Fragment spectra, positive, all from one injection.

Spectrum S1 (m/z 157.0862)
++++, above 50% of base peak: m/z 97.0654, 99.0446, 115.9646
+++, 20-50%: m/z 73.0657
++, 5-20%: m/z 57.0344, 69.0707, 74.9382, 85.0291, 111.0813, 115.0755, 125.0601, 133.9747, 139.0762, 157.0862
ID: The ion is C8H13O3+. Estimated probability 0.99. tR 305 s.
Candidates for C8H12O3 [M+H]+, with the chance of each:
- 0.30 4-hydroxy-6-methoxyhepta-3,5-dien-2-one, COC(C)=CC(O)=CC(C)=O
- 0.70 other
Fragment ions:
- m/z 157.0862 precursor
- m/z 139.0762 C8H11O2+ (H2O lost)
- m/z 125.0601 C7H9O2+ (CH4O lost)
- m/z 115.0755 C6H11O2+ (C2H2O lost)
- m/z 111.0813 C7H11O+ (CH2O2 lost)
- m/z 99.0446 C5H7O2+ (C3H6O lost)
- m/z 97.0654 C6H9O+ (C2H4O2 lost)
- m/z 85.0291 C4H5O2+ (C4H8O lost)
- m/z 73.0657 C4H9O+ (C4H4O2 lost)
- m/z 69.0707 C5H9+ (C3H4O3 lost)
- m/z 57.0344 C3H5O+

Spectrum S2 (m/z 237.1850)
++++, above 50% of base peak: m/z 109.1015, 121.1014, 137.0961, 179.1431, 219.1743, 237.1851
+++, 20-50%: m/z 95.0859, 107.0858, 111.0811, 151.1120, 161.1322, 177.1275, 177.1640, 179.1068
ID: The ion is C15H25O2+. Estimated probability 1.00. tR 307 s.
Fragment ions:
- m/z 237.1851 precursor
- m/z 219.1743 C15H23O+ (H2O lost)
- m/z 179.1431 C12H19O+ (C3H6O lost)
- m/z 179.1068 C11H15O2+ (C4H10 lost)
- m/z 177.1640 C13H21+ (C2H4O2 lost)
- m/z 177.1275 C12H17O+ (C3H8O lost)
- m/z 161.1322 C12H17+ (C3H8O2 lost)
- m/z 151.1120 C10H15O+ (C5H10O lost)
- m/z 137.0961 C9H13O+
- m/z 121.1014 C9H13+
- m/z 111.0811 C7H11O+
- m/z 109.1015 C8H13+
- m/z 107.0858 C8H11+
- m/z 95.0859 C7H11+

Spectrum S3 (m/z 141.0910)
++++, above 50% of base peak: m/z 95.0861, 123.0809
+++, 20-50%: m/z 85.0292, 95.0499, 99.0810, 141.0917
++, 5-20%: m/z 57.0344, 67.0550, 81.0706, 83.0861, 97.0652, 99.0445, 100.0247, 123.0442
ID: C8H13O2+; most likely C8H12O2 as [M+H]+. No structure assigned. Estimated probability 0.78. tR 316 s.
Fragment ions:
- m/z 141.0917 precursor
- m/z 99.0810 C6H11O+ (C2H2O lost)
- m/z 99.0445 C5H7O2+ (C3H6 lost)
- m/z 97.0652 C6H9O+ (C2H4O lost)
- m/z 95.0861 C7H11+ (CH2O2 lost)
- m/z 95.0499 C6H7O+ (C2H6O lost)
- m/z 85.0292 C4H5O2+ (C4H8 lost)
- m/z 83.0861 C6H11+ (C2H2O2 lost)
- m/z 81.0706 C6H9+ (C2H4O2 lost)
- m/z 67.0550 C5H7+ (C3H6O2 lost)
- m/z 57.0344 C3H5O+ (C5H8O lost)

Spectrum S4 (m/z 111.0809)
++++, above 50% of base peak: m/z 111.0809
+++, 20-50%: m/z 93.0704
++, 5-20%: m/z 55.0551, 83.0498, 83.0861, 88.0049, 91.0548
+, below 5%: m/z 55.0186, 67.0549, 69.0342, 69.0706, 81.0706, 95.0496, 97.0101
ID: The ion is C7H11O+. Estimated probability 0.98. tR 320 s.
Fragment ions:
- m/z 111.0809 precursor
- m/z 95.0496 C6H7O+ (CH4 lost)
- m/z 93.0704 C7H9+ (H2O lost)
- m/z 83.0861 C6H11+ (CO lost)
- m/z 83.0498 C5H7O+ (C2H4 lost)
- m/z 81.0706 C6H9+ (CH2O lost)
- m/z 69.0706 C5H9+ (C2H2O lost)
- m/z 69.0342 C4H5O+ (C3H6 lost)
- m/z 67.0549 C5H7+ (C2H4O lost)
- m/z 55.0551 C4H7+ (C3H4O lost)
- m/z 55.0186 C3H3O+ (C4H8 lost)

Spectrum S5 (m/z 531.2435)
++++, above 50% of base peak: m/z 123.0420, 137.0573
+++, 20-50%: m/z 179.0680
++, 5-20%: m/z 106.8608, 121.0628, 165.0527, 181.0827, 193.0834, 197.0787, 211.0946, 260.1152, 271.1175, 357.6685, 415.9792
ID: Not annotated. tR 322 s.

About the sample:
Organism or sample type: Homo sapiens
Instrument: Q Exactive
Preparation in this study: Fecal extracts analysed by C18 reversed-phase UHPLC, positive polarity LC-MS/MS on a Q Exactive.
Study design: Human fecal samples collected from participants at several sites over a series of study days, analysed by untargeted LC-MS/MS. This follow-up extends an earlier dataset; the design appears to be a time series per participant, with blanks, standards and wash runs for quality control.
Time: day 01
Method: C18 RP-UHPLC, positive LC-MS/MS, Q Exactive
Material: feces
Title: SEED - Hyperbaric Follow-Up Nov 2020
Accession: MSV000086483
